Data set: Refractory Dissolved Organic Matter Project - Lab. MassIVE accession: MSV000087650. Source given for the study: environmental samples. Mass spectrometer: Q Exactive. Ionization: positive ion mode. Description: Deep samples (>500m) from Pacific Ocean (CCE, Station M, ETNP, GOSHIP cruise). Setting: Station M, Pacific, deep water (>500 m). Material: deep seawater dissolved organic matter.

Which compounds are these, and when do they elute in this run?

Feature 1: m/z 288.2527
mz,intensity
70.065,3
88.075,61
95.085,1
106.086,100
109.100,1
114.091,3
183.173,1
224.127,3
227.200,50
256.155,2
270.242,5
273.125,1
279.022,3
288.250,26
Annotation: [M+H]+ of Lauryl diethanolamide (C16H33NO3); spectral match. CCCCCCCCCCCC(=O)N(CCO)CCO Chain isomers are possible. It comes off at 8.66 min.
Peak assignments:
- 70.065 = C4H8N+
- 88.075 = C4H10NO+
- 106.086 = C4H12NO2+
- 227.200 = C14H27O2+ (C2H7NO lost)
- 270.242 = C16H32NO2+ (H2O lost)
- 288.250 = C16H34NO3+ precursor

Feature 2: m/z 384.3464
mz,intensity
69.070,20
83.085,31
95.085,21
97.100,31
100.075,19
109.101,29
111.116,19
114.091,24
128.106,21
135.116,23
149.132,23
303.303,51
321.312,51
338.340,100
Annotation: Ion C23H46NO3+, likely [M+H]+ of C23H45NO3; structure open. Estimated probability 0.93. It comes off at 11.06 min.
Ranked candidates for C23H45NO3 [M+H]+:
- 23-amino-23-oxotricosanoic acid, NC(=O)CCCCCCCCCCCCCCCCCCCCCC(=O)O 14%
- not listed 86%
Peak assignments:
- 69.070 = C5H9+
- 83.085 = C6H11+
- 95.085 = C7H11+
- 97.100 = C7H13+
- 100.075 = C5H10NO+
- 109.101 = C8H13+
- 111.116 = C8H15+
- 114.091 = C6H12NO+
- 128.106 = C7H14NO+
- 135.116 = C10H15+
- 149.132 = C11H17+
- 303.303 = C22H39+ (CH7NO3 lost)
- 321.312 = C22H41O+ (CH5NO2 lost)
- 338.340 = C22H44NO+ (CH2O2 lost)

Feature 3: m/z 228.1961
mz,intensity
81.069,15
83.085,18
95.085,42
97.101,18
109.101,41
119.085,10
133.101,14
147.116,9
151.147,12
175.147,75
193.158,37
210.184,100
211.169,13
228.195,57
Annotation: The ion is C13H26NO2+. Likely class: Fatty Acyls. Estimated probability 1.00. It comes off at 8.31 min.
Peak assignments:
- 81.069 = C6H9+
- 83.085 = C6H11+
- 95.085 = C7H11+
- 97.101 = C7H13+
- 109.101 = C8H13+
- 119.085 = C9H11+
- 133.101 = C10H13+ (C3H13NO2 lost)
- 147.116 = C11H15+ (C2H11NO2 lost)
- 151.147 = C11H19+ (C2H7NO2 lost)
- 175.147 = C13H19+ (2 H2O + NH3 lost)
- 193.158 = C13H21O+ (H2O + NH3 lost)
- 210.184 = C13H24NO+ (H2O lost)
- 211.169 = C13H23O2+ (NH3 lost)
- 228.195 = C13H26NO2+ precursor

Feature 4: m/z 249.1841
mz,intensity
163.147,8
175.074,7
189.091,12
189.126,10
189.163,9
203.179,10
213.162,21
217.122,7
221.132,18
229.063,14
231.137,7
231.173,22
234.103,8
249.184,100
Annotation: The ion is C16H25O2+. Estimated probability 0.99. It comes off at 8.94 min.
Peak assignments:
- 163.147 = C12H19+ (C4H6O2 lost)
- 189.126 = C13H17O+ (C3H8O lost)
- 189.163 = C14H21+ (C2H4O2 lost)
- 203.179 = C15H23+ (CH2O2 lost)
- 213.162 = C16H21+ (2 H2O lost)
- 231.173 = C16H23O+ (H2O lost)
- 249.184 = C16H25O2+ precursor

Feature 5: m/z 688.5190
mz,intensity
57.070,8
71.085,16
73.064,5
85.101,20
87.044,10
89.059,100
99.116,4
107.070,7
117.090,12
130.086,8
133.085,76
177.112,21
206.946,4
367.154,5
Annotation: Ion C34H74NO12+, likely [M+NH4]+ of C34H70O12; structure open. Likely class: Organooxygen compounds. Estimated probability 0.94. It comes off at 10.12 min.
Ranked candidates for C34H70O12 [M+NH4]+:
- CCCCCCCCCCCCOCCOCCOCCOCCOCCOCCOCCOCCOCCOCCOCCO 56%
- not listed 44%
Peak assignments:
- 57.070 = C4H9+
- 71.085 = C5H11+
- 73.064 = C4H9O+
- 85.101 = C6H13+
- 87.044 = C4H7O2+
- 89.059 = C4H9O2+
- 107.070 = C4H11O3+
- 117.090 = C6H13O2+
- 133.085 = C6H13O3+
- 177.112 = C8H17O4+

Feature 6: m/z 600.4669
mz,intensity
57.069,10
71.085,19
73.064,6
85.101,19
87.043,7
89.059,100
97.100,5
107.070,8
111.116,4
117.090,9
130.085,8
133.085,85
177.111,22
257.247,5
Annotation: The ion is C30H66NO10+. Likely class: Organooxygen compounds. Estimated probability 1.00. It comes off at 10.16 min.
Peak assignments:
- 57.069 = C4H9+
- 71.085 = C5H11+
- 73.064 = C4H9O+
- 85.101 = C6H13+
- 87.043 = C4H7O2+
- 89.059 = C4H9O2+
- 97.100 = C7H13+
- 107.070 = C4H11O3+
- 117.090 = C6H13O2+
- 133.085 = C6H13O3+
- 177.111 = C8H17O4+
- 257.247 = C16H33O2+

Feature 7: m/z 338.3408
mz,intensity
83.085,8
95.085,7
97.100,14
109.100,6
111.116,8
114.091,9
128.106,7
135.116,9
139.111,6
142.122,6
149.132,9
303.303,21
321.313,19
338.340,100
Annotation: Ion C22H44NO+, likely [M+H]+ of C22H43NO; structure open. Estimated probability 0.99. It comes off at 12.28 min.
Peak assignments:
- 83.085 = C6H11+
- 95.085 = C7H11+
- 97.100 = C7H13+
- 109.100 = C8H13+
- 111.116 = C8H15+
- 114.091 = C6H12NO+
- 128.106 = C7H14NO+
- 135.116 = C10H15+
- 139.111 = C9H15O+
- 142.122 = C8H16NO+
- 149.132 = C11H17+
- 303.303 = C22H39+ (H2O + NH3 lost)
- 321.313 = C22H41O+ (NH3 lost)
- 338.340 = C22H44NO+ precursor

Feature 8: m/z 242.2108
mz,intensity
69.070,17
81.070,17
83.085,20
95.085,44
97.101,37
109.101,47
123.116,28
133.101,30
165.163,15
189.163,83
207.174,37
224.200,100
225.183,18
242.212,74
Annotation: The ion is C14H28NO2+. Estimated probability 1.00. It comes off at 8.84 min.
Peak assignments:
- 69.070 = C5H9+
- 81.070 = C6H9+
- 83.085 = C6H11+
- 95.085 = C7H11+
- 97.101 = C7H13+
- 109.101 = C8H13+
- 123.116 = C9H15+
- 133.101 = C10H13+
- 165.163 = C12H21+ (C2H7NO2 lost)
- 189.163 = C14H21+ (2 H2O + NH3 lost)
- 207.174 = C14H23O+ (H2O + NH3 lost)
- 224.200 = C14H26NO+ (H2O lost)
- 225.183 = C14H25O2+ (NH3 lost)
- 242.212 = C14H28NO2+ precursor

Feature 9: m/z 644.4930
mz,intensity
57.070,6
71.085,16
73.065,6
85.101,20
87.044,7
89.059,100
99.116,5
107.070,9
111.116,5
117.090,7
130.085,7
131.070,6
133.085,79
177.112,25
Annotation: Ion C32H70NO11+, likely [M+NH4]+ of C32H66O11; structure open. Estimated probability 0.97. It comes off at 10.15 min.
Ranked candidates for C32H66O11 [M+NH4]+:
- CCCCCCCCCCCCOCCOCCOCCOCCOCCOCCOCCOCCOCCOCCO 52%
- not listed 48%
Peak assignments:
- 57.070 = C4H9+
- 71.085 = C5H11+
- 73.065 = C4H9O+
- 85.101 = C6H13+
- 87.044 = C4H7O2+
- 89.059 = C4H9O2+
- 99.116 = C7H15+
- 107.070 = C4H11O3+
- 111.116 = C8H15+
- 117.090 = C6H13O2+
- 131.070 = C6H11O3+
- 133.085 = C6H13O3+
- 177.112 = C8H17O4+

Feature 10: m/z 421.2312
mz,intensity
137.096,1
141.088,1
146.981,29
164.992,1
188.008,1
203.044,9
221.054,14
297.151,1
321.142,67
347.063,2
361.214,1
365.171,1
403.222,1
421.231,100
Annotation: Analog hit: a known compound | CCCCOCCOP(=O)(OCCOCCCC)OCCOCCC(C)O | [M+Na]+ | delta -15.9949 | -O. Formula C18H39O7P, [M+Na]+. Treat the relationship as a lead only. It comes off at 9.63 min.
Peak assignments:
- 141.088 = C6H14NaO2+
- 146.981 = C2H5NaO4P+
- 164.992 = C2H7NaO5P+
- 203.044 = C6H13NaO4P+
- 221.054 = C6H15NaO5P+
- 321.142 = C12H27NaO6P+
- 421.231 = C18H39NaO7P+ precursor

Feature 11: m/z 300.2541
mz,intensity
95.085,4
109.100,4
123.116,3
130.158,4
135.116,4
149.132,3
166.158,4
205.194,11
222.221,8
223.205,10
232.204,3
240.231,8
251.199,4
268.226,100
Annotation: Ion C17H34NO3+, likely [M+H]+ of C17H33NO3; structure open. Estimated probability 0.96. It comes off at 9.39 min.
Peak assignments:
- 109.100 = C8H13+
- 205.194 = C15H25+ (C2H9NO3 lost)
- 222.221 = C15H28N+ (C2H6O3 lost)
- 223.205 = C15H27O+ (C2H7NO2 lost)
- 240.231 = C15H30NO+ (C2H4O2 lost)
- 251.199 = C16H27O2+ (CH7NO lost)
- 268.226 = C16H30NO2+ (CH4O lost)

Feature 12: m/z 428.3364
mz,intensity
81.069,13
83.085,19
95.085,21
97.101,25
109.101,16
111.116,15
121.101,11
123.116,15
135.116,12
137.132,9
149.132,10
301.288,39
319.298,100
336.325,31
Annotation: The ion is C24H46NO5+. Estimated probability 0.96. It comes off at 10.33 min.
Peak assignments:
- 81.069 = C6H9+
- 83.085 = C6H11+
- 95.085 = C7H11+
- 97.101 = C7H13+
- 109.101 = C8H13+
- 111.116 = C8H15+
- 121.101 = C9H13+
- 123.116 = C9H15+
- 135.116 = C10H15+
- 137.132 = C10H17+
- 149.132 = C11H17+
- 301.288 = C22H37+
- 319.298 = C22H39O+
- 336.325 = C22H42NO+ (C2H4O4 lost)

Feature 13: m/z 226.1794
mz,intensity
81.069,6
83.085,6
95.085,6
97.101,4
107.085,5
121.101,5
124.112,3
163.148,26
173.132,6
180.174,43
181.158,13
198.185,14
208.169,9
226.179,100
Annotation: The ion is C13H24NO2+. Estimated probability 1.00. It comes off at 8.08 min.
Peak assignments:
- 81.069 = C6H9+
- 83.085 = C6H11+
- 95.085 = C7H11+
- 97.101 = C7H13+
- 107.085 = C8H11+
- 121.101 = C9H13+
- 124.112 = C8H14N+
- 163.148 = C12H19+ (CH5NO2 lost)
- 173.132 = C13H17+ (2 H2O + NH3 lost)
- 180.174 = C12H22N+ (CH2O2 lost)
- 181.158 = C12H21O+ (CH3NO lost)
- 198.185 = C12H24NO+ (CO lost)
- 208.169 = C13H22NO+ (H2O lost)
- 226.179 = C13H24NO2+ precursor

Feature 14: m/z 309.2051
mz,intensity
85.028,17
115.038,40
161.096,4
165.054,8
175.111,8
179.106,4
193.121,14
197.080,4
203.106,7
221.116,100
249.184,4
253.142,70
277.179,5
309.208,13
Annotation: The ion is C18H29O4+. Estimated probability 0.99. It comes off at 9.42 min.
Peak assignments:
- 85.028 = C4H5O2+
- 115.038 = C5H7O3+
- 165.054 = C9H9O3+
- 175.111 = C12H15O+
- 193.121 = C12H17O2+
- 221.116 = C13H17O3+ (C5H12O lost)
- 249.184 = C16H25O2+ (C2H4O2 lost)
- 253.142 = C14H21O4+ (C4H8 lost)
- 277.179 = C17H25O3+ (CH4O lost)
- 309.208 = C18H29O4+ precursor

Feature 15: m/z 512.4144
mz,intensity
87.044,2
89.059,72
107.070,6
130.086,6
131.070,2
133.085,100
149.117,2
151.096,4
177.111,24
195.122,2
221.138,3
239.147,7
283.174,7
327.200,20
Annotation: Ion C26H58NO8+, likely [M+NH4]+ of C26H54O8; structure open. Likely class: Organooxygen compounds. Estimated probability 0.95. It comes off at 10.11 min.
Ranked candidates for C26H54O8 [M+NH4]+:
- Dodecylheptaglycol, CCCCCCCCCCCCOCCOCCOCCOCCOCCOCCOCCO 30%
- CCCCCCCCCCC(C)OCCOCCOCCOCCOCCOCCOCCO (in silico) 5%
- not listed 65%
Peak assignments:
- 89.059 = C4H9O2+
- 107.070 = C4H11O3+
- 133.085 = C6H13O3+
- 177.111 = C8H17O4+
- 239.147 = C10H23O6+
- 283.174 = C12H27O7+
- 327.200 = C14H31O8+

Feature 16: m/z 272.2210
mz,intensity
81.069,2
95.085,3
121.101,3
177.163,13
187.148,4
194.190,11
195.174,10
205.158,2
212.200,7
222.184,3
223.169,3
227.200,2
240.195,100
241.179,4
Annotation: The ion is C15H30NO3+. Estimated probability 1.00. It comes off at 8.60 min.
Peak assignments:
- 177.163 = C13H21+ (C2H9NO3 lost)
- 187.148 = C14H19+ (CH11NO3 lost)
- 194.190 = C13H24N+ (C2H6O3 lost)
- 195.174 = C13H23O+ (C2H7NO2 lost)
- 212.200 = C13H26NO+ (C2H4O2 lost)
- 240.195 = C14H26NO2+ (CH4O lost)

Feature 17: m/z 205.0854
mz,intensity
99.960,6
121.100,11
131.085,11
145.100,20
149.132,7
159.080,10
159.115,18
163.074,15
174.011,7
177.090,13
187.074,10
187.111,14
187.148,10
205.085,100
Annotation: The ion is C12H13O3+. Estimated probability 0.92. It comes off at 9.85 min.
Peak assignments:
- 121.100 = C9H13+ (C3O3 lost)
- 131.085 = C10H11+ (C2H2O3 lost)
- 159.080 = C11H11O+ (CH2O2 lost)
- 163.074 = C10H11O2+ (C2H2O lost)
- 177.090 = C11H13O2+ (CO lost)
- 187.074 = C12H11O2+ (H2O lost)
- 205.085 = C12H13O3+ precursor

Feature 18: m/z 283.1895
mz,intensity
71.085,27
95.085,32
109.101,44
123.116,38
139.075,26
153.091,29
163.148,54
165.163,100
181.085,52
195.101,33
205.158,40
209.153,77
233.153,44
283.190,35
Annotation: Ion C16H27O4+, likely [M+H]+ of C16H26O4; structure open. Estimated probability 0.79. It comes off at 9.20 min.
Peak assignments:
- 71.085 = C5H11+
- 95.085 = C7H11+
- 109.101 = C8H13+
- 123.116 = C9H15+
- 139.075 = C8H11O2+
- 153.091 = C9H13O2+
- 163.148 = C12H19+
- 165.163 = C12H21+
- 181.085 = C10H13O3+
- 195.101 = C11H15O3+ (C5H12O lost)
- 205.158 = C14H21O+ (C2H6O3 lost)
- 209.153 = C13H21O2+ (C3H6O2 lost)
- 233.153 = C15H21O2+ (CH6O2 lost)
- 283.190 = C16H27O4+ precursor

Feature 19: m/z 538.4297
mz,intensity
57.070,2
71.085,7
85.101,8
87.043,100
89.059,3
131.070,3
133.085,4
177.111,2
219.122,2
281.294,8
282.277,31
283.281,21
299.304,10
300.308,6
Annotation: The ion is C28H60NO8+. Estimated probability 0.99. It comes off at 10.79 min.
Peak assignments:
- 71.085 = C5H11+
- 85.101 = C6H13+
- 87.043 = C4H7O2+
- 282.277 = C18H36NO+

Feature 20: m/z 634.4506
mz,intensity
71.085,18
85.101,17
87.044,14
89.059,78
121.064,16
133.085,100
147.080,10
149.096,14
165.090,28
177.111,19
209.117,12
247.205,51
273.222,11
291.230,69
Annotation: Level 3: C33H60O10 | [M+NH4]+ | Nonoxynol-9 or isomer | CCCCCCCCCc1ccc(OCCOCCOCCOCCOCCOCCOCCOCCOCCO)cc1. It comes off at 9.94 min.
Peak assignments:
- 71.085 = C5H11+
- 85.101 = C6H13+
- 87.044 = C4H7O2+
- 89.059 = C4H9O2+
- 121.064 = C8H9O+
- 133.085 = C6H13O3+
- 147.080 = C10H11O+
- 149.096 = C10H13O+
- 165.090 = C10H13O2+
- 177.111 = C8H17O4+
- 209.117 = C12H17O3+
- 247.205 = C17H27O+
- 291.230 = C19H31O2+

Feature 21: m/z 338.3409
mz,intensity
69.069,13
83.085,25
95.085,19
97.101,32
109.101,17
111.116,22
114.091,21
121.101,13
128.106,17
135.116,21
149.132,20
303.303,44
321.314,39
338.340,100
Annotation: The ion is C22H44NO+. Likely class: Fatty Acyls. Estimated probability 1.00. It comes off at 11.07 min.
Peak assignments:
- 69.069 = C5H9+
- 83.085 = C6H11+
- 95.085 = C7H11+
- 97.101 = C7H13+
- 109.101 = C8H13+
- 111.116 = C8H15+
- 114.091 = C6H12NO+
- 121.101 = C9H13+
- 128.106 = C7H14NO+
- 135.116 = C10H15+
- 149.132 = C11H17+
- 303.303 = C22H39+ (H2O + NH3 lost)
- 321.314 = C22H41O+ (NH3 lost)
- 338.340 = C22H44NO+ precursor

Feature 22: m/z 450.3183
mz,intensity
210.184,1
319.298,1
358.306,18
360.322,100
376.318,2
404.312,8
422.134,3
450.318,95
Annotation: The ion is C24H45NNaO5+. Another ion of the same compound would help confirm this. Estimated probability 0.94. It comes off at 10.34 min.
Peak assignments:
- 358.306 = C22H41NNaO+ (C2H4O4 lost)
- 360.322 = C22H43NNaO+ (C2H2O4 lost)
- 404.312 = C23H43NNaO3+ (CH2O2 lost)
- 450.318 = C24H45NNaO5+ precursor

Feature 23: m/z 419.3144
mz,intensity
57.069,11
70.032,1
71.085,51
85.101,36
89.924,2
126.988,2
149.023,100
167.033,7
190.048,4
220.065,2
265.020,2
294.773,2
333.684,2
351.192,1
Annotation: Formula only (level 4): C26H42O4, [M+H]+. It comes off at 11.67 min.
Peak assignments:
- 57.069 = C4H9+
- 71.085 = C5H11+
- 85.101 = C6H13+
- 149.023 = C8H5O3+
- 167.033 = C8H7O4+

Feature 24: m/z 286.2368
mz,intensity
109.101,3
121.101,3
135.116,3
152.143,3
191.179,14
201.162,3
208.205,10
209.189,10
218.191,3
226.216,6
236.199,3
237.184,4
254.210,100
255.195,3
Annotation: Ion C16H32NO3+, likely [M+H]+ of C16H31NO3; structure open. Estimated probability 0.97. It comes off at 9.04 min.
Peak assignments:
- 191.179 = C14H23+ (C2H9NO3 lost)
- 208.205 = C14H26N+ (C2H6O3 lost)
- 209.189 = C14H25O+ (C2H7NO2 lost)
- 226.216 = C14H28NO+ (C2H4O2 lost)
- 237.184 = C15H25O2+ (CH7NO lost)
- 254.210 = C15H28NO2+ (CH4O lost)

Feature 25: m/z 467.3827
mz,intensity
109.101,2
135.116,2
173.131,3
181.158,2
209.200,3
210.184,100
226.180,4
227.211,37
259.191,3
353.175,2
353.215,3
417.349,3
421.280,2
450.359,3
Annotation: The ion is C27H51N2O4+. Estimated probability 0.98. It comes off at 9.67 min.
Peak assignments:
- 210.184 = C13H24NO+
- 226.180 = C13H24NO2+
- 227.211 = C13H27N2O+

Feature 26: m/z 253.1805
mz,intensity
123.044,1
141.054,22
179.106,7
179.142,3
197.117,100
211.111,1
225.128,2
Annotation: Ion C15H25O3+, likely [M+H]+ of C15H24O3; structure open. Estimated probability 0.98. It comes off at 8.95 min.
Peak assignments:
- 141.054 = C7H9O3+
- 179.106 = C11H15O2+ (C4H10O lost)
- 197.117 = C11H17O3+ (C4H8 lost)

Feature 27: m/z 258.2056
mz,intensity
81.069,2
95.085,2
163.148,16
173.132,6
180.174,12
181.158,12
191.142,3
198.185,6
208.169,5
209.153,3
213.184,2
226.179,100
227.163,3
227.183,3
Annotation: Ion C14H28NO3+, likely [M+H]+ of C14H27NO3; structure open. Likely class: Fatty Acyls. Estimated probability 0.97. It comes off at 8.08 min.
Ranked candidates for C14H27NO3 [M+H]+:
- COC(=O)CCCCCCCCCCCC(N)=O (in silico) 9%
- 14-amino-14-oxotetradecanoic acid, NC(=O)CCCCCCCCCCCCC(=O)O (in silico) 3%
- not listed 88%
Peak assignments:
- 163.148 = C12H19+ (C2H9NO3 lost)
- 173.132 = C13H17+ (CH11NO3 lost)
- 180.174 = C12H22N+ (C2H6O3 lost)
- 181.158 = C12H21O+ (C2H7NO2 lost)
- 198.185 = C12H24NO+ (C2H4O2 lost)
- 208.169 = C13H22NO+ (CH6O2 lost)
- 226.179 = C13H24NO2+ (CH4O lost)

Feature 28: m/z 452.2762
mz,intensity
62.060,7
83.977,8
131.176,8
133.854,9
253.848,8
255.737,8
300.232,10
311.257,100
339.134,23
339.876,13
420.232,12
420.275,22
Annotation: Level 3: LPE 16:1 | C21H42NO7P | [M+H]+. It comes off at 8.82 min.
Peak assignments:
- 62.060 = C2H8NO+
- 300.232 = C20H30NO+
- 311.257 = C19H35O3+
